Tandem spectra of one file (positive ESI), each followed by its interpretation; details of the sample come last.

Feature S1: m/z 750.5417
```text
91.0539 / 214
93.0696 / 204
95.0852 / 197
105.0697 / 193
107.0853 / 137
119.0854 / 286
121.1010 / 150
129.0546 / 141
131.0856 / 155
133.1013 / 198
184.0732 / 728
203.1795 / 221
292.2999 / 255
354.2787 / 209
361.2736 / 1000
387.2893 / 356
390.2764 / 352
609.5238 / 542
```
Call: The ion is C43H77NO7P+. Likely class: Glycerophospholipids. Estimated probability 0.99. Retention time: 20.0 min.
Peaks: 91.0539 = C7H7+; 93.0696 = C7H9+; 95.0852 = C7H11+; 105.0697 = C8H9+; 107.0853 = C8H11+; 119.0854 = C9H11+; 121.1010 = C9H13+; 129.0546 = C6H9O3+; 131.0856 = C10H11+; 133.1013 = C10H13+; 184.0732 = C5H15NO4P+; 203.1795 = C15H23+; 292.2999 = C20H38N+; 354.2787 = C24H36NO+; 361.2736 = C23H37O3+; 387.2893 = C25H39O3+; 390.2764 = C20H41NO4P+; 609.5238 = C41H69O3+

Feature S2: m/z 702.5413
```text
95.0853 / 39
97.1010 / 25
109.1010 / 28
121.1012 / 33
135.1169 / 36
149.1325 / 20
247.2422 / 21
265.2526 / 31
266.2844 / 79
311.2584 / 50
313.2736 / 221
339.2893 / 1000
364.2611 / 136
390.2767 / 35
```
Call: C39H77NO7P+; most likely C39H76NO7P as [M+H]+. No structure assigned. Estimated probability 0.99. Retention time: 21.7 min.
Peaks: 266.2844 = C18H36N+; 311.2584 = C19H35O3+; 313.2736 = C19H37O3+; 339.2893 = C21H39O3+; 364.2611 = C18H39NO4P+

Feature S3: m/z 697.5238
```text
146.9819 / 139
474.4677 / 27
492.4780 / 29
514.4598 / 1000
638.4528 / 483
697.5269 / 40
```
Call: Lipid SM 32:1;O2 (C37H75N2O6P, [M+Na]+); chains and positions are not fixed. Estimated probability 0.97. Retention time: 16.1 min.
Peaks: 146.9819 = C2H5NaO4P+; 638.4528 = C34H66NNaO6P+; 697.5269 = C37H75N2NaO6P+ (precursor)

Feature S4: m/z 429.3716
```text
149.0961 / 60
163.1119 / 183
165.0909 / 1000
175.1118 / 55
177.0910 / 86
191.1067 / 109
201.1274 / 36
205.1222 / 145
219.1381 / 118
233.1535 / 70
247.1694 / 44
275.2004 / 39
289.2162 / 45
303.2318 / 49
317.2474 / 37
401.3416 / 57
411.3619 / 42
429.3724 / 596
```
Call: The ion is C29H49O2+. Likely class: Prenol lipids. Estimated probability 0.98. Retention time: 15.7 min.
Peaks: 149.0961 = C10H13O+; 163.1119 = C11H15O+; 165.0909 = C10H13O2+; 175.1118 = C12H15O+; 177.0910 = C11H13O2+; 191.1067 = C12H15O2+; 205.1222 = C13H17O2+; 219.1381 = C14H19O2+; 233.1535 = C15H21O2+; 247.1694 = C16H23O2+; 289.2162 = C19H29O2+; 303.2318 = C20H31O2+; 401.3416 = C27H45O2+; 411.3619 = C29H47O+; 429.3724 = C29H49O2+ (precursor)

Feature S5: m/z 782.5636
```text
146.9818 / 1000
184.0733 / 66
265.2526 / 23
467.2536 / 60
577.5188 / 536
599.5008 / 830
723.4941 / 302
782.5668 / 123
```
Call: Lipid PC 34:1 (C42H82NO8P, [M+Na]+); chains and positions are not fixed. Estimated probability 0.97. Retention time: 20.4 min.
Peaks: 146.9818 = C2H5NaO4P+; 467.2536 = C23H41NaO6P+; 723.4941 = C39H73NaO8P+; 782.5668 = C42H82NNaO8P+ (precursor)

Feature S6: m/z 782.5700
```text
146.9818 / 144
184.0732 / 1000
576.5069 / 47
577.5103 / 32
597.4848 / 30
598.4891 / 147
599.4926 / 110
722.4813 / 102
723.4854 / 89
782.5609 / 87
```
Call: The ion is C42H82NNaO8P+. Estimated probability 0.97. Retention time: 19.1 min.
Peaks: 146.9818 = C2H5NaO4P+; 782.5609 = C42H82NNaO8P+ (precursor)

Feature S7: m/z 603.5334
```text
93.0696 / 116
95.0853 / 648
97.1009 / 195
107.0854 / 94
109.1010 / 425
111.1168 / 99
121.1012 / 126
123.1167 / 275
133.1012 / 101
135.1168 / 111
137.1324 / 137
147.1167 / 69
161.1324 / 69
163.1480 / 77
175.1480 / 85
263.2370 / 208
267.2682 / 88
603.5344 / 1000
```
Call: C39H71O4+; most likely C39H72O5 as [M+H-H2O]+. No structure assigned. Estimated probability 0.92. Retention time: 21.3 min.
Peaks: 93.0696 = C7H9+; 95.0853 = C7H11+; 97.1009 = C7H13+; 107.0854 = C8H11+; 109.1010 = C8H13+; 111.1168 = C8H15+; 121.1012 = C9H13+; 123.1167 = C9H15+; 133.1012 = C10H13+; 135.1168 = C10H15+; 137.1324 = C10H17+; 147.1167 = C11H15+; 161.1324 = C12H17+; 163.1480 = C12H19+; 175.1480 = C13H19+; 263.2370 = C18H31O+; 267.2682 = C18H35O+; 603.5344 = C39H71O4+ (precursor)

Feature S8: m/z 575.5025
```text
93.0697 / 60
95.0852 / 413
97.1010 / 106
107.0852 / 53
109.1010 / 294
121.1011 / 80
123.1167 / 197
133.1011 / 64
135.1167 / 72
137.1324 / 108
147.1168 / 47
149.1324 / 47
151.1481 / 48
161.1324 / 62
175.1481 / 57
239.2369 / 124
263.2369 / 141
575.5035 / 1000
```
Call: The ion is C37H67O4+. Estimated probability 0.99. Retention time: 15.1 min.
Peaks: 93.0697 = C7H9+; 95.0852 = C7H11+; 97.1010 = C7H13+; 107.0852 = C8H11+; 109.1010 = C8H13+; 121.1011 = C9H13+; 123.1167 = C9H15+; 133.1011 = C10H13+; 135.1167 = C10H15+; 137.1324 = C10H17+; 147.1168 = C11H15+; 149.1324 = C11H17+; 151.1481 = C11H19+; 161.1324 = C12H17+; 175.1481 = C13H19+; 239.2369 = C16H31O+; 263.2369 = C18H31O+; 575.5035 = C37H67O4+ (precursor)

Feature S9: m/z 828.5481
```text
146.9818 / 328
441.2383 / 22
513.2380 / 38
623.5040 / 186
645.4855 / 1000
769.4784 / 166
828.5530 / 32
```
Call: C46H80NNaO8P+; most likely C46H80NO8P as [M+Na]+. No structure assigned. Likely class: Glycerophospholipids. Estimated probability 0.98. Retention time: 18.3 min.
Peaks: 146.9818 = C2H5NaO4P+; 623.5040 = C41H67O4+; 769.4784 = C43H71NaO8P+; 828.5530 = C46H80NNaO8P+ (precursor)

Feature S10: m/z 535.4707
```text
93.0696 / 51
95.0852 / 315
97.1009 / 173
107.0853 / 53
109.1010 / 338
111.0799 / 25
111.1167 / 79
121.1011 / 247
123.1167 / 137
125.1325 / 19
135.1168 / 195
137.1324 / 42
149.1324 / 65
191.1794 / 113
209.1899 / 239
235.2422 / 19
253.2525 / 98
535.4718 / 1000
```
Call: The ion is C34H63O4+. Estimated probability 0.95. Retention time: 18.0 min.
Peaks: 93.0696 = C7H9+; 95.0852 = C7H11+; 97.1009 = C7H13+; 107.0853 = C8H11+; 109.1010 = C8H13+; 111.0799 = C7H11O+; 111.1167 = C8H15+; 121.1011 = C9H13+; 123.1167 = C9H15+; 125.1325 = C9H17+; 135.1168 = C10H15+; 137.1324 = C10H17+; 149.1324 = C11H17+; 191.1794 = C14H23+; 209.1899 = C14H25O+; 235.2422 = C17H31+; 253.2525 = C17H33O+; 535.4718 = C34H63O4+ (precursor)

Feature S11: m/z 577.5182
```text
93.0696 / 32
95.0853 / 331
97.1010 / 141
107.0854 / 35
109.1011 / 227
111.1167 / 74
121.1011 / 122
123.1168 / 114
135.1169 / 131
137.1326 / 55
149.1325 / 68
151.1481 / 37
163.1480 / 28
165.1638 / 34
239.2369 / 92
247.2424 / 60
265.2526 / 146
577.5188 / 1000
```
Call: The ion is C37H69O4+. Likely class: Glycerolipids. Estimated probability 1.00. Retention time: 16.6 min.
Peaks: 93.0696 = C7H9+; 95.0853 = C7H11+; 97.1010 = C7H13+; 107.0854 = C8H11+; 109.1011 = C8H13+; 111.1167 = C8H15+; 121.1011 = C9H13+; 123.1168 = C9H15+; 135.1169 = C10H15+; 137.1326 = C10H17+; 149.1325 = C11H17+; 151.1481 = C11H19+; 163.1480 = C12H19+; 165.1638 = C12H21+; 239.2369 = C16H31O+; 247.2424 = C18H31+; 265.2526 = C18H33O+; 577.5188 = C37H69O4+ (precursor)

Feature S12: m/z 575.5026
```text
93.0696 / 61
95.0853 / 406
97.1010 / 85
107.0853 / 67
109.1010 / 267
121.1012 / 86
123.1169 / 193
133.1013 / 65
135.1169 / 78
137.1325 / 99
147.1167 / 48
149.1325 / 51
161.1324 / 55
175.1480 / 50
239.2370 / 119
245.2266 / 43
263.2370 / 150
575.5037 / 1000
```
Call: The ion is C37H67O4+. Estimated probability 0.99. Retention time: 15.0 min.
Peaks: 93.0696 = C7H9+; 95.0853 = C7H11+; 97.1010 = C7H13+; 107.0853 = C8H11+; 109.1010 = C8H13+; 121.1012 = C9H13+; 123.1169 = C9H15+; 133.1013 = C10H13+; 135.1169 = C10H15+; 137.1325 = C10H17+; 147.1167 = C11H15+; 149.1325 = C11H17+; 161.1324 = C12H17+; 175.1480 = C13H19+; 239.2370 = C16H31O+; 245.2266 = C18H29+; 263.2370 = C18H31O+; 575.5037 = C37H67O4+ (precursor)

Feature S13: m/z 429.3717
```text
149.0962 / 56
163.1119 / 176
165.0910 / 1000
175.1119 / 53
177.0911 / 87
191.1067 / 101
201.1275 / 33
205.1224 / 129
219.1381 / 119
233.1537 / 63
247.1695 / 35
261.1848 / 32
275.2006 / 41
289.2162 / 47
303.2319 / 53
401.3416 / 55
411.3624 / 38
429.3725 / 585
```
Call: The ion is C29H49O2+. Estimated probability 0.98. Retention time: 15.9 min.
Peaks: 149.0962 = C10H13O+; 163.1119 = C11H15O+; 165.0910 = C10H13O2+; 175.1119 = C12H15O+; 177.0911 = C11H13O2+; 191.1067 = C12H15O2+; 205.1224 = C13H17O2+; 219.1381 = C14H19O2+; 233.1537 = C15H21O2+; 275.2006 = C18H27O2+; 289.2162 = C19H29O2+; 303.2319 = C20H31O2+; 401.3416 = C27H45O2+; 429.3725 = C29H49O2+ (precursor)

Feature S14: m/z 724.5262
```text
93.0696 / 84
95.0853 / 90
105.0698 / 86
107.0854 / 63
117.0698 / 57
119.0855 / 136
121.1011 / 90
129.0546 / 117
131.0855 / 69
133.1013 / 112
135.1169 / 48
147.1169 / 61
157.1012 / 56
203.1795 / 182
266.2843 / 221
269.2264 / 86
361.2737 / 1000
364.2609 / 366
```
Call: The ion is C41H75NO7P+. Likely class: Glycerophospholipids. Estimated probability 1.00. Retention time: 20.1 min.
Peaks: 93.0696 = C7H9+; 95.0853 = C7H11+; 105.0698 = C8H9+; 107.0854 = C8H11+; 117.0698 = C9H9+; 119.0855 = C9H11+; 121.1011 = C9H13+; 129.0546 = C6H9O3+; 131.0855 = C10H11+; 133.1013 = C10H13+; 135.1169 = C10H15+; 147.1169 = C11H15+; 157.1012 = C12H13+; 203.1795 = C15H23+; 266.2843 = C18H36N+; 269.2264 = C20H29+; 361.2737 = C23H37O3+; 364.2609 = C18H39NO4P+

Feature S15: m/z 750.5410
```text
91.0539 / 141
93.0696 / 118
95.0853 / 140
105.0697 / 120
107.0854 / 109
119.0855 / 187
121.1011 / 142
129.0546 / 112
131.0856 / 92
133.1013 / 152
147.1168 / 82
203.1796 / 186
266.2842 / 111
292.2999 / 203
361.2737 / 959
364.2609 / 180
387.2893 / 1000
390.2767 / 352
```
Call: The ion is C43H77NO7P+. Likely class: Glycerophospholipids. Estimated probability 1.00. Retention time: 20.2 min.
Peaks: 91.0539 = C7H7+; 93.0696 = C7H9+; 95.0853 = C7H11+; 105.0697 = C8H9+; 107.0854 = C8H11+; 119.0855 = C9H11+; 121.1011 = C9H13+; 129.0546 = C6H9O3+; 131.0856 = C10H11+; 133.1013 = C10H13+; 147.1168 = C11H15+; 203.1796 = C15H23+; 266.2842 = C18H36N+; 292.2999 = C20H38N+; 361.2737 = C23H37O3+; 364.2609 = C18H39NO4P+; 387.2893 = C25H39O3+; 390.2767 = C20H41NO4P+

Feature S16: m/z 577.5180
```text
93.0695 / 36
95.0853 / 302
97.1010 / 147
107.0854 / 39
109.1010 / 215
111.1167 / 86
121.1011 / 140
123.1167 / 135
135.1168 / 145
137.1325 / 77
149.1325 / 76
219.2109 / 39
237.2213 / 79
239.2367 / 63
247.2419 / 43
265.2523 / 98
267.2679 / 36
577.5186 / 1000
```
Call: The ion is C37H69O4+. Estimated probability 1.00. Retention time: 16.8 min.
Peaks: 93.0695 = C7H9+; 95.0853 = C7H11+; 97.1010 = C7H13+; 107.0854 = C8H11+; 109.1010 = C8H13+; 111.1167 = C8H15+; 121.1011 = C9H13+; 123.1167 = C9H15+; 135.1168 = C10H15+; 137.1325 = C10H17+; 149.1325 = C11H17+; 219.2109 = C16H27+; 237.2213 = C16H29O+; 239.2367 = C16H31O+; 247.2419 = C18H31+; 265.2523 = C18H33O+; 267.2679 = C18H35O+; 577.5186 = C37H69O4+ (precursor)

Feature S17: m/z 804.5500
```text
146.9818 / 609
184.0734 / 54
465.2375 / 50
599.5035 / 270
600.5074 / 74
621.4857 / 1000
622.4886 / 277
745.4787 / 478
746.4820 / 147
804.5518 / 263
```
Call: C44H80NNaO8P+; most likely C44H80NO8P as [M+Na]+. No structure assigned. Estimated probability 0.92. Retention time: 17.5 min.
Peaks: 146.9818 = C2H5NaO4P+; 465.2375 = C23H39NaO6P+; 599.5035 = C39H67O4+; 745.4787 = C41H71NaO8P+; 804.5518 = C44H80NNaO8P+ (precursor)

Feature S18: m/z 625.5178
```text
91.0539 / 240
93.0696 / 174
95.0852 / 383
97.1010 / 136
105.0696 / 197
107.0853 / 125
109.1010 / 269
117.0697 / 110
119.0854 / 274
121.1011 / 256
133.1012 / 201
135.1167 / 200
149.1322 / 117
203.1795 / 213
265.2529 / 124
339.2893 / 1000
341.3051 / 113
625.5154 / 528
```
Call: C41H69O4+; most likely C41H70O5 as [M+H-H2O]+. No structure assigned. Estimated probability 0.98. Retention time: 15.5 min.
Peaks: 91.0539 = C7H7+; 93.0696 = C7H9+; 95.0852 = C7H11+; 97.1010 = C7H13+; 105.0696 = C8H9+; 107.0853 = C8H11+; 109.1010 = C8H13+; 117.0697 = C9H9+; 119.0854 = C9H11+; 121.1011 = C9H13+; 133.1012 = C10H13+; 135.1167 = C10H15+; 149.1322 = C11H17+; 203.1795 = C15H23+; 265.2529 = C18H33O+; 339.2893 = C21H39O3+; 341.3051 = C21H41O3+; 625.5154 = C41H69O4+ (precursor)

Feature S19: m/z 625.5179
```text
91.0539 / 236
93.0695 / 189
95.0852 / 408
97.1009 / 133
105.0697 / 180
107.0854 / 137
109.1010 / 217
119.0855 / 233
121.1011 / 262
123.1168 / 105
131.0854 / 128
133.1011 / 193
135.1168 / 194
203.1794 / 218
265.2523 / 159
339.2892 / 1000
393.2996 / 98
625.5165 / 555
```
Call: C41H69O4+; most likely C41H70O5 as [M+H-H2O]+. No structure assigned. Likely class: Glycerolipids. Estimated probability 0.98. Retention time: 15.2 min.
Peaks: 91.0539 = C7H7+; 93.0695 = C7H9+; 95.0852 = C7H11+; 97.1009 = C7H13+; 105.0697 = C8H9+; 107.0854 = C8H11+; 109.1010 = C8H13+; 119.0855 = C9H11+; 121.1011 = C9H13+; 123.1168 = C9H15+; 131.0854 = C10H11+; 133.1011 = C10H13+; 135.1168 = C10H15+; 203.1794 = C15H23+; 265.2523 = C18H33O+; 339.2892 = C21H39O3+; 393.2996 = C24H41O4+; 625.5165 = C41H69O4+ (precursor)

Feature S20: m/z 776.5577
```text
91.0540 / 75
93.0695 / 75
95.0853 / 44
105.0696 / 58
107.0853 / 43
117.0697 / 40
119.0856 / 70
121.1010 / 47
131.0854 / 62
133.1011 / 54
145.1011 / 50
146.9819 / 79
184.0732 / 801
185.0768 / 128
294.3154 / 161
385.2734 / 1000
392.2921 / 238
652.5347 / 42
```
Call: The ion is C45H79NO7P+. Likely class: Glycerophospholipids. Estimated probability 1.00. Retention time: 21.6 min.
Peaks: 91.0540 = C7H7+; 93.0695 = C7H9+; 95.0853 = C7H11+; 105.0696 = C8H9+; 107.0853 = C8H11+; 117.0697 = C9H9+; 119.0856 = C9H11+; 121.1010 = C9H13+; 131.0854 = C10H11+; 133.1011 = C10H13+; 145.1011 = C11H13+; 184.0732 = C5H15NO4P+; 294.3154 = C20H40N+; 385.2734 = C25H37O3+; 392.2921 = C20H43NO4P+

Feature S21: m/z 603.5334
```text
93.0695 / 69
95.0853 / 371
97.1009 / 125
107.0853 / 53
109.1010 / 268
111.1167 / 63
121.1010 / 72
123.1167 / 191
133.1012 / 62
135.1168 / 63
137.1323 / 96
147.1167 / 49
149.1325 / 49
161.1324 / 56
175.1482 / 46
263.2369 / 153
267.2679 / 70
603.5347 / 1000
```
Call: C39H71O4+; most likely C39H72O5 as [M+H-H2O]+. No structure assigned. Estimated probability 0.92. Retention time: 17.3 min.
Peaks: 93.0695 = C7H9+; 95.0853 = C7H11+; 97.1009 = C7H13+; 107.0853 = C8H11+; 109.1010 = C8H13+; 111.1167 = C8H15+; 121.1010 = C9H13+; 123.1167 = C9H15+; 133.1012 = C10H13+; 135.1168 = C10H15+; 137.1323 = C10H17+; 147.1167 = C11H15+; 149.1325 = C11H17+; 161.1324 = C12H17+; 175.1482 = C13H19+; 263.2369 = C18H31O+; 267.2679 = C18H35O+; 603.5347 = C39H71O4+ (precursor)

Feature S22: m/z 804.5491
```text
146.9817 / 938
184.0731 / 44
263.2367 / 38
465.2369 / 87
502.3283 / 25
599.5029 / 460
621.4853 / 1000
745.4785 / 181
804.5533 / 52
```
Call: C44H80NNaO8P+; most likely C44H80NO8P as [M+Na]+. No structure assigned. Estimated probability 0.94. Retention time: 17.7 min.
Peaks: 146.9817 = C2H5NaO4P+; 465.2369 = C23H39NaO6P+; 745.4785 = C41H71NaO8P+; 804.5533 = C44H80NNaO8P+ (precursor)

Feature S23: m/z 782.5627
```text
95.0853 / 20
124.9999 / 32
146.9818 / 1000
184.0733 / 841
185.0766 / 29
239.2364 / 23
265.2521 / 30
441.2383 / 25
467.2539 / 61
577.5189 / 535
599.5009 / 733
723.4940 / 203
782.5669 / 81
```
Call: Lipid PC 34:1 (C42H82NO8P, [M+Na]+); chains and positions are not fixed. Estimated probability 0.97. Retention time: 20.6 min.
Peaks: 146.9818 = C2H5NaO4P+; 467.2539 = C23H41NaO6P+; 577.5189 = C37H69O4+; 723.4940 = C39H73NaO8P+; 782.5669 = C42H82NNaO8P+ (precursor)

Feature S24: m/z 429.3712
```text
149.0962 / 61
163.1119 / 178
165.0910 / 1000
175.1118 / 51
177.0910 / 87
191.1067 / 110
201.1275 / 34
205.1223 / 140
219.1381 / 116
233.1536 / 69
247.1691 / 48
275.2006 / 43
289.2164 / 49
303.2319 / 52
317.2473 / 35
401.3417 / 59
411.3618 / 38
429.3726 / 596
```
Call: The ion is C29H49O2+. Estimated probability 0.98. Retention time: 18.9 min.
Peaks: 149.0962 = C10H13O+; 163.1119 = C11H15O+; 165.0910 = C10H13O2+; 175.1118 = C12H15O+; 177.0910 = C11H13O2+; 191.1067 = C12H15O2+; 205.1223 = C13H17O2+; 219.1381 = C14H19O2+; 233.1536 = C15H21O2+; 247.1691 = C16H23O2+; 275.2006 = C18H27O2+; 289.2164 = C19H29O2+; 303.2319 = C20H31O2+; 401.3417 = C27H45O2+; 429.3726 = C29H49O2+ (precursor)

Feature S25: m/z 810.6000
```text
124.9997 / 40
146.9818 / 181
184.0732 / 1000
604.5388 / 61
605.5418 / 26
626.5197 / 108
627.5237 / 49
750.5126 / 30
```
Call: C46H85NO8P+; most likely C46H84NO8P as [M+H]+. No structure assigned. Estimated probability 0.99. Retention time: 20.9 min.
Peaks: 184.0732 = C5H15NO4P+

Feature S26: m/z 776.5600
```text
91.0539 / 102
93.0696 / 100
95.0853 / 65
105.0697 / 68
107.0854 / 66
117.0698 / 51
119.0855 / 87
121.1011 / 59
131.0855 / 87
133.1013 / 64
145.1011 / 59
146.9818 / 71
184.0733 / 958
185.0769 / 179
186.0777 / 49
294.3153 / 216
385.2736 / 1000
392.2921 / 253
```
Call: The ion is C45H79NO7P+. Estimated probability 1.00. Retention time: 21.4 min.
Peaks: 91.0539 = C7H7+; 93.0696 = C7H9+; 95.0853 = C7H11+; 105.0697 = C8H9+; 107.0854 = C8H11+; 117.0698 = C9H9+; 119.0855 = C9H11+; 121.1011 = C9H13+; 131.0855 = C10H11+; 133.1013 = C10H13+; 145.1011 = C11H13+; 184.0733 = C5H15NO4P+; 294.3153 = C20H40N+; 385.2736 = C25H37O3+; 392.2921 = C20H43NO4P+

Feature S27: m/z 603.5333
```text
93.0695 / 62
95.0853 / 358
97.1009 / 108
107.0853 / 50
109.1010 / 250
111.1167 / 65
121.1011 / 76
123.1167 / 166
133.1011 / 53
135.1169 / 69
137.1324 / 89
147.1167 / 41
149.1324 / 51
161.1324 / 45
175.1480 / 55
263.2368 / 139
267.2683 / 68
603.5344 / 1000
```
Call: C39H71O4+; most likely C39H72O5 as [M+H-H2O]+. No structure assigned. Estimated probability 0.92. Retention time: 17.1 min.
Peaks: 93.0695 = C7H9+; 95.0853 = C7H11+; 97.1009 = C7H13+; 107.0853 = C8H11+; 109.1010 = C8H13+; 111.1167 = C8H15+; 121.1011 = C9H13+; 123.1167 = C9H15+; 133.1011 = C10H13+; 135.1169 = C10H15+; 137.1324 = C10H17+; 147.1167 = C11H15+; 149.1324 = C11H17+; 161.1324 = C12H17+; 175.1480 = C13H19+; 263.2368 = C18H31O+; 267.2683 = C18H35O+; 603.5344 = C39H71O4+ (precursor)

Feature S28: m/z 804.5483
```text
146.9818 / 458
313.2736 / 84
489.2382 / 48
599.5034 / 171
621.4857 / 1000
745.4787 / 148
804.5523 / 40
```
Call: C44H80NNaO8P+; most likely C44H80NO8P as [M+Na]+. No structure assigned. Estimated probability 0.95. Retention time: 18.6 min.
Peaks: 146.9818 = C2H5NaO4P+; 313.2736 = C19H37O3+; 489.2382 = C25H39NaO6P+; 599.5034 = C39H67O4+; 745.4787 = C41H71NaO8P+; 804.5523 = C44H80NNaO8P+ (precursor)

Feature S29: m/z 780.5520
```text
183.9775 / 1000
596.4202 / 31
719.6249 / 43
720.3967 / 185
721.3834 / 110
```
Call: The ion is C44H79NO8P+. Likely class: Glycerophospholipids. Estimated probability 0.94. Retention time: 17.5 min.

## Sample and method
Mass spectrometer: LTQ Velos ETD
Study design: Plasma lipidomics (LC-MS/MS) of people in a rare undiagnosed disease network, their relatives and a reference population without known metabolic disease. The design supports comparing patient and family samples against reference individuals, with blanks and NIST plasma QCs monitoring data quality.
Method: LC-MS/MS lipidomics positive mode
Run type: pooled QC
Dataset: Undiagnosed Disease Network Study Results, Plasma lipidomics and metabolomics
